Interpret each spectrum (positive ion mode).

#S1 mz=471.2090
strong (>30%): 70.065 [C4H8N+] 213.124 [C10H17N2O3+]
medium (5-30%): 116.070 [C5H10NO2+]
weak (<5%): 84.044 [C4H6NO+] 231.098
What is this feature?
Composition C20H31N4O9+; not identified further. Class: Polypeptides. RT = 105 s

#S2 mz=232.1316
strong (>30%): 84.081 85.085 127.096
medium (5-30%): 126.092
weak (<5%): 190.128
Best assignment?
No annotation. RT = 103 s

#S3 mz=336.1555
strong (>30%): 70.065 [C4H8N+] 86.060 [C4H8NO+] 88.039 [C3H6NO2+] 132.065 [C5H10NO3+] 205.097 [C11H13N2O2+ (C5H9NO3 lost)]
medium (5-30%): 74.060 [C3H8NO+] 102.055 [C4H8NO2+] 104.070 [C4H10NO2+] 113.034 [C4H5N2O2+] 114.042 120.081 [C8H10N+] 127.086 [C6H11N2O+] 177.102 [C10H13N2O+ (C6H9NO4 lost)]
weak (<5%): 68.049 114.055 155.081 [C7H11N2O2+ (C9H11NO3 lost)] 163.087 290.150
Identity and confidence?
C16H22N3O5+; most likely C16H21N3O5 as [M+H]+. No structure assigned. Class: Carboxylic acids and derivatives. RT = 117 s

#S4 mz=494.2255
strong (>30%): 70.065 [C4H8N+] 203.103 [C8H15N2O4+]
medium (5-30%): 136.076 [C8H10NO+] 202.086 [C12H12NO2+] 246.124 [C13H16N3O2+] 247.108 [C13H15N2O3+] 264.135 [C13H18N3O3+] 274.119 [C14H16N3O3+] 292.130
weak (<5%): 83.060 84.044 129.066 185.092 213.123 219.113 [C12H15N2O2+] 310.176 [C15H24N3O4+ (C7H8N2O4 lost)]
What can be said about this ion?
C22H32N5O8+; most likely C22H31N5O8 as [M+H]+. No structure assigned. Class: Polypeptides. RT = 110 s.
Structure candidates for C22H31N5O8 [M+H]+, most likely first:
  NC(=O)CCC(N)C(=O)NC(Cc1ccc(O)cc1)C(=O)N1CCCC1C(=O)NC(CO)C(=O)O (in silico) 0.22
  other 0.78

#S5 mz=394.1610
strong (>30%): 120.081 [C8H10N+] 146.096 [C10H12N+]
medium (5-30%): 70.065 [C4H8N+] 102.055 [C4H8NO2+] 116.034 [C4H6NO3+] 129.070 [C10H9+] 190.086 [C11H12NO2+] 192.102 [C11H14NO2+] 261.124 [C14H17N2O3+ (C4H7NO4 lost)]
weak (<5%): 84.044 105.070 114.055 [C5H8NO2+] 116.071 130.050 132.081 [C9H10N+] 231.061 249.124 394.163 [precursor]
Best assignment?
Best ion formula, uncertain: C18H24N3O7+. RT = 118 s

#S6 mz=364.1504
strong (>30%): 120.081 [C8H10N+] 171.077 [C7H11N2O3+ (C10H11NO3 lost)] 217.082 [C8H13N2O5+ (C9H9NO lost)]
medium (5-30%): 84.081 [C5H10N+] 126.091 [C7H12NO+] 200.055 [C8H10NO5+ (C9H12N2O lost)]
weak (<5%): 70.065 125.071 [C6H9N2O+] 130.050 [C5H8NO3+] 329.113 364.151 [precursor]
Which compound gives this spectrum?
C17H22N3O6+; most likely C17H21N3O6 as [M+H]+. No structure assigned. Class: Carboxylic acids and derivatives. RT = 112 s.
Structure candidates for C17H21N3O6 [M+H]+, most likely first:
  COC(=O)C=CC(=O)NCC(NC(=O)C(N)Cc1ccccc1)C(=O)O 0.12
  NC(Cc1ccccc1)C(=O)NC(CN1C(=O)CCC1C(=O)O)C(=O)O (in silico) 0.03
  C=C(NC(=O)C(N)Cc1ccccc1)C(=O)NC(CCC(=O)O)C(=O)O (in silico) 0.03
  other 0.82

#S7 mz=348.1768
strong (>30%): 74.060 [C3H8NO+] 86.096 [C5H12N+] 173.129 [C8H17N2O2+ (C6H9NO5 lost)] 187.144 [C9H19N2O2+ (C5H7NO5 lost)]
medium (5-30%): 72.081 [C4H10N+] 84.044 [C4H6NO+] 84.081 [C5H10N+] 87.055 [C3H7N2O+] 101.071 [C4H9N2O+] 102.055 [C4H8NO2+] 118.086 [C5H12NO2+] 136.062 140.071 [C7H10NO2+] 142.123 [C8H16NO+] 143.118 [C7H15N2O+] 148.061 [C5H10NO4+] 185.092 [C8H13N2O3+ (C6H13NO4 lost)] 201.123 [C9H17N2O3+ (C5H9NO4 lost)]
What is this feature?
C14H26N3O7+; most likely C14H25N3O7 as [M+H]+. No structure assigned. Class: Polypeptides. RT = 101 s

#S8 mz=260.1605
strong (>30%): 83.060 [C4H7N2+ (C7H15NO4 lost)] 84.044 [C4H6NO+ (C7H16N2O3 lost)] 86.096 [C5H12N+ (C6H10N2O4 lost)]
medium (5-30%): 56.049 [C3H6N+] 69.070 [C5H9+ (C6H13N3O4 lost)] 84.081 [C5H10N+ (C6H12N2O4 lost)] 101.071 [C4H9N2O+ (C7H13NO3 lost)] 129.066 [C5H9N2O2+ (C6H13NO2 lost)] 132.102 [C6H14NO2+ (C5H8N2O2 lost)] 134.096 [C9H12N+ (C2H10N2O4 lost)] 196.145 [C10H18N3O+ (CH2O2 + H2O lost)] 197.129 [C10H17N2O2+ (CH5NO2 lost)] 242.150 [C11H20N3O3+ (H2O lost)]
weak (<5%): 90.055 119.073 120.081 129.102 143.118 [C7H15N2O+ (C4H7NO3 lost)]
Best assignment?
C11H22N3O4+; most likely C11H21N3O4 as [M+H]+. No structure assigned. Class: Carboxylic acids and derivatives. RT = 113 s.
Structure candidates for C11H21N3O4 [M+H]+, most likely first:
  Gln-Ile, CCC(C)C(NC(=O)C(N)CCC(N)=O)C(=O)O 0.13
  Gln-Leu, CC(C)CC(NC(=O)C(N)CCC(N)=O)C(=O)O 0.04
  other 0.83

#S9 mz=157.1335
strong (>30%): 55.054 [C4H7+ (C4H10N2O lost)] 75.055 [C2H7N2O+ (C6H10 lost)] 87.055 [C3H7N2O+ (C5H10 lost)]
medium (5-30%): 56.049 [C3H6N+ (C5H11NO lost)] 70.065 [C4H8N+ (C4H9NO lost)] 83.085 [C6H11+ (C2H6N2O lost)] 84.081 [C5H10N+ (C3H7NO lost)] 98.096 [C6H12N+ (C2H5NO lost)] 157.134 [precursor]
weak (<5%): 53.038 60.044 69.044 72.081 74.937 81.070 115.123 [C6H15N2+ (C2H2O lost)]
Which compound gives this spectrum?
C8H17N2O+; most likely C8H16N2O as [M+H]+. No structure assigned. RT = 100 s

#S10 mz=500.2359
strong (>30%): 213.124 [C10H17N2O3+]
medium (5-30%): 70.065 [C4H8N+] 116.070 [C5H10NO2+] 159.076 [C6H11N2O3+]
weak (<5%): 181.098 187.071 284.162
Which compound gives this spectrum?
Composition C21H34N5O9+; not identified further. Class: Polypeptides. RT = 113 s

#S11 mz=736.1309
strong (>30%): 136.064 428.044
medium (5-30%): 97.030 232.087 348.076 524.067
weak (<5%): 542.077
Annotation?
No confident match or formula. RT = 106 s

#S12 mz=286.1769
strong (>30%): 70.065 [C4H8N+]
medium (5-30%): 84.044 [C4H6NO+] 86.096 [C5H12N+] 130.050 [C5H8NO3+ (C8H16N2O lost)] 141.102 [C7H13N2O+ (C6H11NO3 lost)] 173.092 [C7H13N2O3+ (C6H11NO lost)] 194.081 [C10H12NO3+ (C3H12N2O lost)] 215.139 [C10H19N2O3+ (C3H5NO lost)]
weak (<5%): 72.080 85.028 110.060 111.044 156.065 169.097 176.071 240.088 244.166 286.177 [precursor]
Which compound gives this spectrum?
C13H24N3O4+; most likely C13H23N3O4 as [M+H]+. No structure assigned. Class: Carboxylic acids and derivatives. RT = 108 s.
Structure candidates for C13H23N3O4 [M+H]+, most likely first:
  Ala-Val-Pro, CC(N)C(=O)NC(C(=O)N1CCCC1C(=O)O)C(C)C 0.30
  other 0.70

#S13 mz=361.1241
strong (>30%): 86.096 [C5H12N+] 100.039 [C4H6NO2+] 160.060 [C6H10NO4+] 174.076 [C7H12NO4+ (C7H9NO5 lost)]
medium (5-30%): 70.065 [C4H8N+] 72.081 [C4H10N+] 84.044 [C4H6NO+] 84.081 [C5H10N+] 114.055 [C5H8NO2+] 126.091 [C7H12NO+] 128.071 [C6H10NO2+] 129.102 [C6H13N2O+] 130.086 [C6H12NO2+] 142.050 [C6H8NO3+] 143.118 [C7H15N2O+] 156.066 [C7H10NO3+] 216.110 333.129 [C13H21N2O8+ (CO lost)]
Which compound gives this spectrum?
Best ion formula, uncertain: C14H21N2O9+. This ion alone may not settle the call. RT = 112 s

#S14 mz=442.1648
strong (>30%): 120.081 [C8H10N+] 166.053 [C5H12NO3S+]
medium (5-30%): 70.065 [C4H8N+] 74.023 [C2H4NO2+] 75.026 [C3H7S+] 84.044 [C4H6NO+] 102.055 [C4H8NO2+] 130.050 [C5H8NO3+] 134.097 [C9H12N+] 149.027 [C5H9O3S+] 168.066 [C8H10NO3+] 213.124 [C10H17N2O3+] 231.098 [C9H15N2O5+] 232.064 [C9H14NO4S+] 277.119 [C14H17N2O4+ (C5H11NO3S lost)] 295.097 [C18H15O4+ (CH13N3O3S lost)] 343.172 442.167 [precursor]
Annotation?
C19H28N3O7S+; most likely C19H27N3O7S as [M+H]+. No structure assigned. Class: Carboxylic acids and derivatives. RT = 112 s

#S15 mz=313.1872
strong (>30%): 113.071 [C5H9N2O+] 155.118 [C8H15N2O+ (C6H10N2O3 lost)] 159.076 [C6H11N2O3+ (C8H14N2O lost)]
medium (5-30%): 72.044 [C3H6NO+] 83.060 [C4H7N2+] 84.044 [C4H6NO+] 99.080 [C6H11O+] 141.066 [C6H9N2O2+ (C8H16N2O2 lost)] 197.103 [C8H13N4O2+ (C6H12O2 lost)] 313.187 [precursor]
weak (<5%): 70.065 84.081 85.065 [C5H9O+] 95.060 96.044 96.081 138.055 196.144 [C10H18N3O+ (C4H7NO3 lost)]
Which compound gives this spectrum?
C14H25N4O4+; most likely C14H24N4O4 as [M+H]+. No structure assigned. Class: Carboxylic acids and derivatives. RT = 118 s

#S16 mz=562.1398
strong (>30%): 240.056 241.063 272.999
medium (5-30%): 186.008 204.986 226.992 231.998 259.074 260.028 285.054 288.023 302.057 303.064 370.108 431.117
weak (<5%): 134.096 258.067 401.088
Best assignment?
No annotation. RT = 104 s

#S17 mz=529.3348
strong (>30%): 84.081 [C5H10N+] 126.091 [C7H12NO+] 317.218 [C14H29N4O4+]
medium (5-30%): 129.102 [C6H13N2O+] 189.123 [C8H17N2O3+] 212.176 [C11H22N3O+] 213.123 [C10H17N2O3+] 254.186 [C13H24N3O2+] 300.192 [C14H26N3O4+] 529.332 [precursor]
weak (<5%): 185.129 195.149 214.127 299.211 341.218 [C16H29N4O4+ (C8H16N2O3 lost)] 511.321
Best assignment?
C24H45N6O7+; most likely C24H44N6O7 as [M+H]+. No structure assigned. Class: Carboxylic acids and derivatives. RT = 120 s

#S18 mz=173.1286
strong (>30%): 60.044 [C2H6NO+ (C6H11NO lost)] 84.081 [C5H10N+ (C3H7NO2 lost)] 86.096 [C5H12N+ (C3H5NO2 lost)] 96.081 [C6H10N+ (C2H7NO2 lost)] 114.091 [C6H12NO+ (C2H5NO lost)] 131.118 [C6H15N2O+ (C2H2O lost)]
medium (5-30%): 55.054 [C4H7+ (C4H10N2O2 lost)] 69.070 [C5H9+ (C3H8N2O2 lost)] 70.065 [C4H8N+ (C4H9NO2 lost)] 72.937 79.054 [C6H7+ (C2H10N2O2 lost)] 81.070 [C6H9+ (C2H8N2O2 lost)] 87.055 [C3H7N2O+ (C5H10O lost)] 90.947 97.088 113.107 [C6H13N2+ (C2H4O2 lost)] 155.118 [C8H15N2O+ (H2O lost)] 173.129 [precursor]
Best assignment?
C8H17N2O2+; most likely C8H16N2O2 as [M+H]+. No structure assigned. RT = 120 s

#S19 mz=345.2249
strong (>30%): 70.065 [C4H8N+] 227.126 [C10H17N3O3+•] 232.142
medium (5-30%): 60.056 84.081 [C5H10N+] 86.097 [C5H12N+] 112.088 [C5H10N3+] 115.087 [C5H11N2O+] 134.097 [C9H12N+] 140.083 154.098 [C7H12N3O+ (C7H17N3O3 lost)] 157.109 169.110 197.104 209.115 [C10H15N3O2+•] 215.116 328.200 345.227 [precursor]
Identity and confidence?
C14H29N6O4+; most likely C14H28N6O4 as [M+H]+. No structure assigned. RT = 101 s

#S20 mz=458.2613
strong (>30%): 70.065 [C4H8N+] 244.129 [C10H18N3O4+]
medium (5-30%): 86.096 [C5H12N+] 130.050 [C5H8NO3+] 147.076 [C5H11N2O3+] 227.103 [C10H15N2O4+]
weak (<5%): 142.123 187.144 288.156
What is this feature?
Composition C20H36N5O7+; not identified further. Class: Polypeptides. RT = 100 s

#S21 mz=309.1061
strong (>30%): 138.054 212.055 [C9H10NO5+ (C3H8NNaO lost)]
medium (5-30%): 70.066 [C4H8N+] 84.081 [C5H10N+] 134.097 [C9H12N+ (C3H6NNaO6 lost)] 194.044 [C9H8NO4+ (C3H10NNaO2 lost)] 309.109 [precursor]
weak (<5%): 86.097 [C5H12N+] 119.073 126.996 136.076 186.812 217.120
What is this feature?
C12H18N2NaO6+; most likely C12H18N2O6 as [M+Na]+. No structure assigned. Class: Carboxylic acids and derivatives. RT = 121 s.
Structure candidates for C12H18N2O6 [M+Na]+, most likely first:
  CC(=O)NC(CCC(=O)O)C(=O)N1CCCC1C(=O)O (in silico) 0.21
  other 0.79

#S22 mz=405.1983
strong (>30%): 86.096 [C5H12N+] 173.129 [C8H17N2O2+] 187.144 [C9H19N2O2+]
medium (5-30%): 70.065 [C4H8N+] 72.081 [C4H10N+] 74.060 [C3H8NO+] 84.044 [C4H6NO+] 84.081 [C5H10N+] 87.055 [C3H7N2O+] 101.071 [C4H9N2O+] 134.045 [C4H8NO4+] 134.096 [C9H12N+] 141.066 [C6H9N2O2+] 143.118 [C7H15N2O+] 159.076 [C6H11N2O3+] 187.072 [C7H11N2O4+] 201.123 [C9H17N2O3+] 205.082 [C7H13N2O5+]
What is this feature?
C16H29N4O8+; most likely C16H28N4O8 as [M+H]+. No structure assigned. RT = 113 s

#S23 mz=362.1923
strong (>30%): 84.044 [C4H6NO+] 86.096 [C5H12N+] 102.055 [C4H8NO2+] 120.065 [C4H10NO3+] 215.139 [C10H19N2O3+ (C5H9NO4 lost)]
medium (5-30%): 74.060 [C3H8NO+] 104.070 [C4H10NO2+] 129.066 [C5H9N2O2+] 130.050 [C5H8NO3+] 141.066 [C6H9N2O2+] 170.081 [C8H12NO3+ (C7H16N2O4 lost)] 170.117 [C9H16NO2+ (C6H12N2O5 lost)] 187.144 [C9H19N2O2+ (C6H9NO5 lost)] 197.128 [C10H17N2O2+ (C5H11NO5 lost)] 213.087 [C9H13N2O4+ (C6H15NO3 lost)] 243.134 [C11H19N2O4+ (C4H9NO3 lost)]
weak (<5%): 231.098 [C9H15N2O5+ (C6H13NO2 lost)] 233.114
What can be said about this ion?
C15H28N3O7+; most likely C15H27N3O7 as [M+H]+. No structure assigned. Class: Polypeptides. RT = 114 s.
Structure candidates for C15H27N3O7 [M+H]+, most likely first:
  Ile-Glu-Thr, CCC(C)C(N)C(=O)NC(CCC(=O)O)C(=O)NC(C(=O)O)C(C)O 0.25
  Leu-Glu-Thr, CC(C)CC(N)C(=O)NC(CCC(=O)O)C(=O)NC(C(=O)O)C(C)O 0.05
  other 0.70

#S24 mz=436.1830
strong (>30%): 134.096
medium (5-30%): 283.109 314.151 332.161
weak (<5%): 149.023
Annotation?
No confident match or formula. RT = 97 s

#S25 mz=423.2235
strong (>30%): 84.081 [C5H10N+] 120.081 [C8H10N+] 126.091 [C7H12NO+] 201.123 [C9H17N2O3+]
medium (5-30%): 70.065 [C4H8N+] 110.071 [C5H8N3+] 128.071 [C6H10NO2+] 142.086 [C7H12NO2+] 189.123 [C8H17N2O3+] 223.156 [C11H19N4O+] 235.108 [C12H15N2O3+ (C8H16N2O3 lost)] 251.151 [C12H19N4O2+ (C8H12O4 lost)] 276.156 286.140 [C12H20N3O5+ (C8H11NO lost)] 423.228 [precursor]
weak (<5%): 98.096 178.135 230.150
Best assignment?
C20H31N4O6+; most likely C20H30N4O6 as [M+H]+. No structure assigned. RT = 95 s.
Structure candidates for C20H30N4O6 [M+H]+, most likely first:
  CC(=O)NCCCCC(NC(=O)C(CO)NC(=O)C(N)Cc1ccccc1)C(=O)O (in silico) 0.20
  other 0.80

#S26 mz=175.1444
strong (>30%): 55.054 [C4H7+ (C4H12N2O2 lost)] 75.055 [C2H7N2O+ (C6H12O lost)] 87.055 [C3H7N2O+ (C5H12O lost)]
medium (5-30%): 56.049 [C3H6N+ (C5H13NO2 lost)] 70.065 [C4H8N+ (C4H11NO2 lost)] 83.085 [C6H11+ (C2H8N2O2 lost)] 98.096 [C6H12N+ (C2H7NO2 lost)] 133.134 [C6H17N2O+ (C2H2O lost)]
weak (<5%): 53.038 57.045 60.044 60.055 69.045 72.081 81.070 84.081 115.123 [C6H15N2+ (C2H4O2 lost)] 157.133 [C8H17N2O+ (H2O lost)]
What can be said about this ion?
C8H19N2O2+; most likely C8H18N2O2 as [M+H]+. No structure assigned. RT = 99 s

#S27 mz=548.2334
strong (>30%): 72.081 [C4H10N+] 292.128 332.159 389.181 433.207 548.234 [precursor]
medium (5-30%): 138.053 [C5H9NNaO2+] 195.075 201.087 215.140 235.105 [C10H16N2NaO3+] 336.153 [C14H23N3NaO5+] 339.087 451.182 [C20H27N4O8+ (C3H8NNaO lost)]
weak (<5%): 261.842
Best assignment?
C23H35N5NaO9+; most likely C23H35N5O9 as [M+Na]+. No structure assigned. Class: Polypeptides. This ion alone may not settle the call. RT = 109 s

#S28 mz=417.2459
strong (>30%): 70.065 [C4H8N+] 112.087 [C5H10N3+] 241.130 [C10H17N4O3+ (C7H16N2O3 lost)] 304.162 417.247 [precursor]
medium (5-30%): 71.049 [C4H7O+] 72.081 [C4H10N+] 115.086 [C5H11N2O+] 140.082 [C6H10N3O+] 157.108 [C6H13N4O+] 171.149 [C9H19N2O+] 175.119 [C6H15N4O2+] 199.108 [C9H15N2O3+] 227.103 243.134 269.126 286.151 [C11H20N5O4+ (C6H13NO2 lost)] 287.136 [C13H21NO6+•]
What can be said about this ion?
C17H33N6O6+; most likely C17H32N6O6 as [M+H]+. No structure assigned. RT = 99 s

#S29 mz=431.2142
strong (>30%): 70.065 [C4H8N+] 231.098 [C9H15N2O5+]
medium (5-30%): 116.070 [C5H10NO2+] 173.129 [C8H17N2O2+]
weak (<5%): 72.080 74.060 84.081 101.070 183.076 [C8H11N2O3+] 201.124 231.071 298.104
Annotation?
C18H31N4O8+; most likely C18H30N4O8 as [M+H]+. No structure assigned. RT = 107 s

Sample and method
Species: Amycolatopsis japonicum
MS platform: Orbitrap ID-X
Preparation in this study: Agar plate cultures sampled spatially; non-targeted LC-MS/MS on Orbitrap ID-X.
Setting: agar plate
Dataset: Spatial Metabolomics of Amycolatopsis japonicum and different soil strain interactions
